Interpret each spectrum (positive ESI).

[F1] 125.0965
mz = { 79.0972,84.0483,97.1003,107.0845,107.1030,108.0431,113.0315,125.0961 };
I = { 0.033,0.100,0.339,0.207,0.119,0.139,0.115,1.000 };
ann = ["","","C7H13+ (CO lost)","C8H11+ (H2O lost)","","","","precursor"]
Annotation: Ion formula C8H13O+; adduct and structure open. Observed at 191 s.
Possible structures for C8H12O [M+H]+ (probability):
- 2,3,5-trimethylcyclopent-3-en-1-one, CC1=CC(C)C(=O)C1C: 16%
- 2,3,4-trimethylcyclopent-2-en-1-one, CC1=C(C)C(C)CC1=O: 9%
- octa-4,5,7-trien-3-ol, C=CC=C=CC(O)CC: 4%
- something else: 71%

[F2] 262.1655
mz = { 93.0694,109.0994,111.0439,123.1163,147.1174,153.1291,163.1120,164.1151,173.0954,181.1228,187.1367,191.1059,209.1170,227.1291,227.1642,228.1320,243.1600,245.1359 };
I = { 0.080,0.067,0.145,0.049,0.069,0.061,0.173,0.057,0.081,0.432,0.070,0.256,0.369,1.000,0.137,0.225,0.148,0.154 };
ann = ["C7H9+","","C6H7O2+","C9H15+","C11H15+","","C11H15O+ (CH9NO4 lost)","","C12H13O+ (H11NO4 lost)","C11H17O2+ (CH7NO3 lost)","","C12H15O2+ (H9NO3 lost)","C12H17O3+ (2 H2O + NH3 lost)","C12H19O4+ (H2O + NH3 lost)","","","",""]
Annotation: Ion C12H24NO5+, likely [M+NH4]+ of C12H20O5; structure open. Observed at 204 s.
Possible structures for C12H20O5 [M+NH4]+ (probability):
- 4-Oxododecanedioic acid, O=C(O)CCCCCCCC(=O)CCC(=O)O: 30%
- 6-Oxododecanedioic acid, O=C(O)CCCCCC(=O)CCCCC(=O)O: 4%
- something else: 66%

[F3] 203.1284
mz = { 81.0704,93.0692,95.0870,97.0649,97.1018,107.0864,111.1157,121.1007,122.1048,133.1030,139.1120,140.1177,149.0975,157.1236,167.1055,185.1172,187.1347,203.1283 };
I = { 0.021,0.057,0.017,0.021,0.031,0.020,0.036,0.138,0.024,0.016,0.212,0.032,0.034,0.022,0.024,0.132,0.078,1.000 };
ann = ["C6H9+","C7H9+","","C6H9O+","C7H13+","C8H11+ (C2H8O4 lost)","","C9H13+ (CH6O4 lost)","","","C9H15O+ (CH2O2 + H2O lost)","","","","","C10H17O3+ (H2O lost)","","precursor"]
Annotation: Ion C10H19O4+, likely [M+H]+ of C10H18O4; structure open. Likely class: Fatty Acyls. Observed at 215 s.
Possible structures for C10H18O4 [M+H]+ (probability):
- Sebacic acid, O=C(O)CCCCCCCCC(=O)O: 49%
- something else: 51%

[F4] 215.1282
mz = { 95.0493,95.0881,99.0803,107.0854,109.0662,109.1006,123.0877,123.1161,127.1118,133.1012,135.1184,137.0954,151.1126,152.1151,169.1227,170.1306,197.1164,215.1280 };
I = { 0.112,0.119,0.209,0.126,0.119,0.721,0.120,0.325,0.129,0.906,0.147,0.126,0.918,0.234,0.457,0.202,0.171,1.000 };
ann = ["C6H7O+","","C6H11O+","C8H11+","","C8H13+","","C9H15+ (C2H4O4 lost)","C8H15O+ (C3H4O3 lost)","C10H13+ (CH6O4 lost)","","C9H13O+ (C2H6O3 lost)","C10H15O+ (CH2O2 + H2O lost)","","C10H17O2+ (CH2O2 lost)","","C11H17O3+ (H2O lost)","precursor"]
Annotation: Ion C11H19O4+, likely [M+H]+ of C11H18O4; structure open. Observed at 231 s.

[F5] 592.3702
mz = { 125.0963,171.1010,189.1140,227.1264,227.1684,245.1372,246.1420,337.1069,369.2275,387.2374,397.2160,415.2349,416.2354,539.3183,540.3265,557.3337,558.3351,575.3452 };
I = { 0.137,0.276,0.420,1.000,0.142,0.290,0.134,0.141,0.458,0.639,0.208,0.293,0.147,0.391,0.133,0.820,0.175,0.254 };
ann = ["C8H13O+","C9H15O3+","C12H15NO+•","C12H19O4+","","C12H21O5+","","","C20H33O6+","C20H35O7+","","C21H35O8+","","C29H47O9+ (2 H2O + NH3 lost)","C29H48O9+•","C29H49O10+ (H2O + NH3 lost)","","C29H51O11+ (NH3 lost)"]
Annotation: Ion formula C29H54NO11+; adduct and structure open. Observed at 316 s.

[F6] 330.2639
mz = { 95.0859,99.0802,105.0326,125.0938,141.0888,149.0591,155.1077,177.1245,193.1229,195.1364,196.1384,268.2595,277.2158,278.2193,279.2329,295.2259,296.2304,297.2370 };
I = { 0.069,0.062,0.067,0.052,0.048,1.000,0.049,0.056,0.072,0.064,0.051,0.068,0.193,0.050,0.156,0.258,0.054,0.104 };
ann = ["C7H11+","C6H11O+","C7H5O+","","","C9H9O2+","","","","","","","C18H29O2+ (2 H2O + NH3 lost)","","","C18H31O3+ (H2O + NH3 lost)","",""]
Annotation: Ion formula C18H36NO4+; adduct and structure open. Observed at 322 s.

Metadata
Species: Homo sapiens
Instrument: maXis
Preparation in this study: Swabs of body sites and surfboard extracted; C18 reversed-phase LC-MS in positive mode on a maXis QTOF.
Material: skin swab: Eye
Method: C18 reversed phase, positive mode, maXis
Study: Surferbiome Ireland
MassIVE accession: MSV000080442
